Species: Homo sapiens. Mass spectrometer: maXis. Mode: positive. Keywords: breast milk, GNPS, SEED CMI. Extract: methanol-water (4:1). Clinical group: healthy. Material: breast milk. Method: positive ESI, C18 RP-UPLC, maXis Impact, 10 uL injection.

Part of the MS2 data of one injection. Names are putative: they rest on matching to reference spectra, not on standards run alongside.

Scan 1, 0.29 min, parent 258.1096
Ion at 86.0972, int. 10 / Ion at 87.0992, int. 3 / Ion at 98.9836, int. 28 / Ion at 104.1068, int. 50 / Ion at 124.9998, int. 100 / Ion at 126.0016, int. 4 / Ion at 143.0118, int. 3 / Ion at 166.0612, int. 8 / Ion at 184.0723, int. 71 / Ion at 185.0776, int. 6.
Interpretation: Level 2: Glycero-3-phosphocholine | C8H20NO6P | [M+H]+ | C[N+](C)(C)CCOP(=O)([O-])OCC(O)CO Stereochemistry is not determined. (Lipids and lipid-like molecules > Glycerophospholipids).
Assigned peaks: 184.0723: C5H15NO4P+ phosphocholine head group | 166.0612: C5H13NO3P+ from *P(=O)([O-])OCC[N+](C)(C)C | 124.9998: C2H6O4P+ | 104.1068: C5H14NO+ choline | 98.9836: H4O4P+

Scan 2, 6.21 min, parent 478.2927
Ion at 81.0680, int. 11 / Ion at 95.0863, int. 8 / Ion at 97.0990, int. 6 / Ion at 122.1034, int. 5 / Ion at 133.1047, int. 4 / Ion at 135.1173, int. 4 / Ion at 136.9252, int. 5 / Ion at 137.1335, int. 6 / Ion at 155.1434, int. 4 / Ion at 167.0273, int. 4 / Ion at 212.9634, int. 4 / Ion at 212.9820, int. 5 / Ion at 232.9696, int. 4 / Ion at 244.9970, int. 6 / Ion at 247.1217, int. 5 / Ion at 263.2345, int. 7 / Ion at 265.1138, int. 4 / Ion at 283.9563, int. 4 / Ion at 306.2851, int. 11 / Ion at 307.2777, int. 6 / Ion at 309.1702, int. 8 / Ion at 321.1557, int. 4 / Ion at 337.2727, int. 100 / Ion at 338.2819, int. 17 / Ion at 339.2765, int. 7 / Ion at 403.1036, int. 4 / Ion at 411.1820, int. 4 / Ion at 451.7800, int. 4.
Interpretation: Lipid: LPE 18:2 (C23H44NO7P, [M+H]+). The chain is known only by its carbons and double bonds.
Assigned peaks: 338.2819: C17H41NO3P+ | 337.2727: C21H37O3+ | 135.1173: C10H15+

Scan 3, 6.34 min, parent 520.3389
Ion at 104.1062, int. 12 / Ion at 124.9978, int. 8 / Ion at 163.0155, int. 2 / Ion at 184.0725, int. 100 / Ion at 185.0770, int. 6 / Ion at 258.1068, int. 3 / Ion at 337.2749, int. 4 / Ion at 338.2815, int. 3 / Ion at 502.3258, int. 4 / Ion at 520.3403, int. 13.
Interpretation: Level 3: LPC 18:2 | C26H50NO7P | [M+H]+.
Assigned peaks: 520.3403: precursor | 502.3258: C26H49NO6P+ (H2O lost) | 184.0725: C5H15NO4P+ | 104.1062: C5H14NO+

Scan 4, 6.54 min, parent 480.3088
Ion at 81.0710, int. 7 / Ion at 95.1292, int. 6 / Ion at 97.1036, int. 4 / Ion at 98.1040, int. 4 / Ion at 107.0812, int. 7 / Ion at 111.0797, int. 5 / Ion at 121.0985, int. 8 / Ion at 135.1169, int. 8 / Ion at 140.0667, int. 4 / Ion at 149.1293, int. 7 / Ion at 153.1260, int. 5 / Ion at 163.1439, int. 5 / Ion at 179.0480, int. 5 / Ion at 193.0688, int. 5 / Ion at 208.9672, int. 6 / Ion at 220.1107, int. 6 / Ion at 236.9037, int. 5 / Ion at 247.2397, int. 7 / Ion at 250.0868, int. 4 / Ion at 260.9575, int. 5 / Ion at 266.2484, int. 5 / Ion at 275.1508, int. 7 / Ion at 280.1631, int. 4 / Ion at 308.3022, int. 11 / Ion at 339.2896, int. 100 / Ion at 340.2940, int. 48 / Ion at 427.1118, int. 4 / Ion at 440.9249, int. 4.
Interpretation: Fragments are those of a lysophosphatidylethanolamine. Mass fits LPE 18:1, C23H46NO7P, as [M+H]+.
Assigned peaks: 339.2896: C21H39O3+ | 220.1107: C16H14N+ | 179.0480: C13H7O+ | 153.1260: C10H17O+ | 135.1169: C10H15+ | 111.0797: C7H11O+

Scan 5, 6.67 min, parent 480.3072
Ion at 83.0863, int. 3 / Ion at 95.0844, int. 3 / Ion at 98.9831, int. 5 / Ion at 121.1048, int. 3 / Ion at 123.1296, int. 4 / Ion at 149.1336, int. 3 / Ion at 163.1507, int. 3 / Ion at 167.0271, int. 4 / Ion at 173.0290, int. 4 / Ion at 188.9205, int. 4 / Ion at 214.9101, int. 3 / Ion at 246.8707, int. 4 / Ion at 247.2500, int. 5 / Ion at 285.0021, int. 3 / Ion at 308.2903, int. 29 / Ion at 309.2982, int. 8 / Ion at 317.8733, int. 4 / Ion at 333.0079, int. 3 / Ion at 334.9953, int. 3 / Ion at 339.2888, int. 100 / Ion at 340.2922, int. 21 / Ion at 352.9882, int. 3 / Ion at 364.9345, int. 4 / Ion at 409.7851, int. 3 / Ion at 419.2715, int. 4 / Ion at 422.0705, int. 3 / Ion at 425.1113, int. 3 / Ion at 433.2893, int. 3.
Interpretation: Fragments are those of a lysophosphatidylethanolamine. Mass fits LPE 18:1, C23H46NO7P, as [M+H]+. The chain is known only by its carbons and double bonds.
Assigned peaks: 339.2888: C21H39O3+ | 98.9831: H4O4P+

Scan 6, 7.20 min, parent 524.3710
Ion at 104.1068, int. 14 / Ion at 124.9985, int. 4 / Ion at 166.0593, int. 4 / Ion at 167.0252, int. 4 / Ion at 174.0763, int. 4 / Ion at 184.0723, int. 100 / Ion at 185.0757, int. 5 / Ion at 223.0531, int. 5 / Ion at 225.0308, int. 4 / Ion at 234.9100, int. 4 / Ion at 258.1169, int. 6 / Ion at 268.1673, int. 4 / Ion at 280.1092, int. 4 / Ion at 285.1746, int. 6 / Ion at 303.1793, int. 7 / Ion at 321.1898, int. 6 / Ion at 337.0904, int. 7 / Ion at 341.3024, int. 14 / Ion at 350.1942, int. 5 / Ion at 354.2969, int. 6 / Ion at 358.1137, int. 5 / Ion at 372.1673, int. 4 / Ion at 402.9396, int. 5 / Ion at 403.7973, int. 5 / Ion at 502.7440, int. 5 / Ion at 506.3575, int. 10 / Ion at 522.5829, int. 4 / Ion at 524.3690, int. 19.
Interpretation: Lipid: LPC 18:0 (C26H54NO7P, [M+H]+).
Assigned peaks: 524.3690: precursor | 506.3575: C26H53NO6P+ (H2O lost) | 341.3024: C21H41O3+ | 184.0723: C5H15NO4P+ | 174.0763: C7H12NO4+ | 124.9985: C2H6O4P+ | 104.1068: C5H14NO+

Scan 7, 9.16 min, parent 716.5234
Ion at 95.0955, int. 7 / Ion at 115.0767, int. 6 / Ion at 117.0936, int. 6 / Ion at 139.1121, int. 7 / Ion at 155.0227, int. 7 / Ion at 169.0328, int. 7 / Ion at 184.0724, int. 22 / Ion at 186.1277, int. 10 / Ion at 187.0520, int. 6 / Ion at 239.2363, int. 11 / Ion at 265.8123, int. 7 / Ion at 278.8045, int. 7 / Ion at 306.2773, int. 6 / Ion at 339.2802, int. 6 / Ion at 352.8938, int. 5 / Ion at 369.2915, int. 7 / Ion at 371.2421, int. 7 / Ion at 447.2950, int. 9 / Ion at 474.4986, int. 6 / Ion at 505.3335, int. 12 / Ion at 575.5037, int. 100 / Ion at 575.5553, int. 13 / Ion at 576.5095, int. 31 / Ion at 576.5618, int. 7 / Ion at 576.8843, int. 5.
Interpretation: Ion formula C39H75NO8P+; adduct and structure open. Class: Glycerophospholipids. Confidence 0.99.
Assigned peaks: 575.5037: C37H67O4+ | 306.2773: C20H36NO+ | 239.2363: C16H31O+ | 187.0520: C8H12O3P+ | 186.1277: C13H16N+ | 184.0724: C5H15NO4P+ | 139.1121: C9H15O+

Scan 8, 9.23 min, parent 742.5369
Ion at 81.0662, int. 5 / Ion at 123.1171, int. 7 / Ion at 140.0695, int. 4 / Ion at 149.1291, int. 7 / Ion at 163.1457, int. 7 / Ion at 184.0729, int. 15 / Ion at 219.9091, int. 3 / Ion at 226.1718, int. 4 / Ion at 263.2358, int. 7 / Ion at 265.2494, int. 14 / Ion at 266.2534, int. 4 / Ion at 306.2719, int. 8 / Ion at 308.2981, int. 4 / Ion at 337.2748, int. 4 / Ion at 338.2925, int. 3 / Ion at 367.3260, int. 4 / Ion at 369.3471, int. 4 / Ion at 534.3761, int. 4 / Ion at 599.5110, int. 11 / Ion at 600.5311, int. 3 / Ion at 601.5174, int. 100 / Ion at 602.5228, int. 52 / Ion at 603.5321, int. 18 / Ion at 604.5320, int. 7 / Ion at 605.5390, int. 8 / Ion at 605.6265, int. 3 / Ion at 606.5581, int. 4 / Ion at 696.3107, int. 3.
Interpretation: Ion formula C41H77NO8P+; adduct and structure open. Class: Glycerophospholipids. Confidence 0.99.
Assigned peaks: 603.5321: C39H71O4+ | 602.5228: C35H73NO4P+ | 601.5174: C39H69O4+ | 263.2358: C18H31O+ | 184.0729: C5H15NO4P+ | 140.0695: C7H10NO2+ | 123.1171: C9H15+

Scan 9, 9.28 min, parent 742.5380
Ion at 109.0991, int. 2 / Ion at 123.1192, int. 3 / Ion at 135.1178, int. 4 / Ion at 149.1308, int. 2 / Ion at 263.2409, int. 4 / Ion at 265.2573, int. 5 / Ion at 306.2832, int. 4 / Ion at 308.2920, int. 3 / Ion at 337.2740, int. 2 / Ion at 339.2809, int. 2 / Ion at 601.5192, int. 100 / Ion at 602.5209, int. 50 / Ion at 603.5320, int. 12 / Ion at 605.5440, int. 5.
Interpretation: PE 36:3, C41H76NO8P, [M+H]+; phosphatidylethanolamine by its class-specific fragments.
Assigned peaks: 603.5320: C39H71O4+ | 601.5192: C39H69O4+

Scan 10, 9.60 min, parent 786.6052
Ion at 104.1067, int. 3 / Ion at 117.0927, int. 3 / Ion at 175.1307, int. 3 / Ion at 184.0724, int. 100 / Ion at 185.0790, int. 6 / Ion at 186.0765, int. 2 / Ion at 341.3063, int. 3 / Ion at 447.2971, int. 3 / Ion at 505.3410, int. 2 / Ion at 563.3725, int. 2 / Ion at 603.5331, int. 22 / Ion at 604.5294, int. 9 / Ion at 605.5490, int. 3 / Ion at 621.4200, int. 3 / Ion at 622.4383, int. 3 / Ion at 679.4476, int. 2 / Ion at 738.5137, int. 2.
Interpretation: Ion formula C44H85NO8P+; adduct and structure open. Class: Glycerophospholipids. Confidence 0.98.
Assigned peaks: 604.5294: C38H70NO4+ | 603.5331: C39H71O4+ | 184.0724: C5H15NO4P+

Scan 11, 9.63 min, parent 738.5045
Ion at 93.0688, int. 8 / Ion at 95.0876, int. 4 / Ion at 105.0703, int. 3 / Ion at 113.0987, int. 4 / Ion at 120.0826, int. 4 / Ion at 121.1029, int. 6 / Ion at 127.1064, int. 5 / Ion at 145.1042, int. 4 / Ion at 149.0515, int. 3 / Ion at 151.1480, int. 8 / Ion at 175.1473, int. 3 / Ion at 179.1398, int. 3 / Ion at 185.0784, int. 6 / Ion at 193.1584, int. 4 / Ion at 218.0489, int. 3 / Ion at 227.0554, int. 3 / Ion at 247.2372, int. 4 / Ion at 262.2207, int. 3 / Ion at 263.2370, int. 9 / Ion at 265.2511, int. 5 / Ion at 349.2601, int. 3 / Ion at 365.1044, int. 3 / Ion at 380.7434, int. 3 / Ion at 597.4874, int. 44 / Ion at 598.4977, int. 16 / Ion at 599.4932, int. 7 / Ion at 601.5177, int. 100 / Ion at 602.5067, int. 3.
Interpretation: Level 3: PE 36:5 | C41H72NO8P | [M+H]+. Sum composition; the individual chains are not resolved.
Assigned peaks: 601.5177: C39H69O4+ | 597.4874: C39H65O4+ | 265.2511: C18H33O+ | 263.2370: C18H31O+ | 151.1480: C11H19+ | 93.0688: C7H9+

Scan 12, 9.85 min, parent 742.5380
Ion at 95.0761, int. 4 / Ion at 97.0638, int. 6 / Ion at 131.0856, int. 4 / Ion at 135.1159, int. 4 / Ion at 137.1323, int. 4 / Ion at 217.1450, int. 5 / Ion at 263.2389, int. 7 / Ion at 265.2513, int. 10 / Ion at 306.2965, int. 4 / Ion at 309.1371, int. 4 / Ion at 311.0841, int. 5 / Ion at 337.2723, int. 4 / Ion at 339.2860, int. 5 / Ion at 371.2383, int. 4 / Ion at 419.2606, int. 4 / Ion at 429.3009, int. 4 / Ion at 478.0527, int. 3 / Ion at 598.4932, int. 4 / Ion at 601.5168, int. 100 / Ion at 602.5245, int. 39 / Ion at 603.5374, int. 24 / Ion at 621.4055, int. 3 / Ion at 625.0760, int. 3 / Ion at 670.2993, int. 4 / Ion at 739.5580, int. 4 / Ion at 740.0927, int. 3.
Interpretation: Lipid: PE 36:3 (C41H76NO8P, [M+H]+).
Assigned peaks: 602.5245: C35H73NO4P+ | 601.5168: C39H69O4+ | 598.4932: C35H69NO4P+ | 337.2723: C21H37O3+ | 265.2513: C18H33O+ | 135.1159: C10H15+ | 97.0638: C6H9O+

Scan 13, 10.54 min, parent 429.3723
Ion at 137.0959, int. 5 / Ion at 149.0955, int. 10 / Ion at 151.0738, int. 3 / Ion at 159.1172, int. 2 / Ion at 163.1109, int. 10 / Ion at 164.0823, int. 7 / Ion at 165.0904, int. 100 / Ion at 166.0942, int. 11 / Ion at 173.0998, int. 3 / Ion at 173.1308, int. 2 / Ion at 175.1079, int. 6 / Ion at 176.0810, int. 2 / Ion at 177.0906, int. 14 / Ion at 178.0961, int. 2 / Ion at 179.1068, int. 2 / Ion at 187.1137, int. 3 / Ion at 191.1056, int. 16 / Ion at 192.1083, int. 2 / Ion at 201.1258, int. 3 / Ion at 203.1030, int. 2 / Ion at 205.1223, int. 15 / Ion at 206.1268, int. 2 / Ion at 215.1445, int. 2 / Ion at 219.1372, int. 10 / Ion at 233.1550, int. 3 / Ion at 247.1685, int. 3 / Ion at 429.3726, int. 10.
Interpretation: Ion formula C29H49O2+; adduct and structure open. Class: Prenol lipids. Confidence 0.98.
Assigned peaks: 429.3726: precursor | 219.1372: C14H19O2+ | 205.1223: C13H17O2+ | 191.1056: C12H15O2+ | 177.0906: C11H13O2+ | 165.0904: C10H13O2+ | 163.1109: C11H15O+ | 149.0955: C10H13O+ | 137.0959: C9H13O+
Candidates for C29H48O2 [M+H]+, with the chance of each: Cc1c(C)c2c(c(C)c1O)CCC(C)(C=CCC(C)CCCC(C)CCCC(C)C)O2, p=0.26 | something else, p=0.74
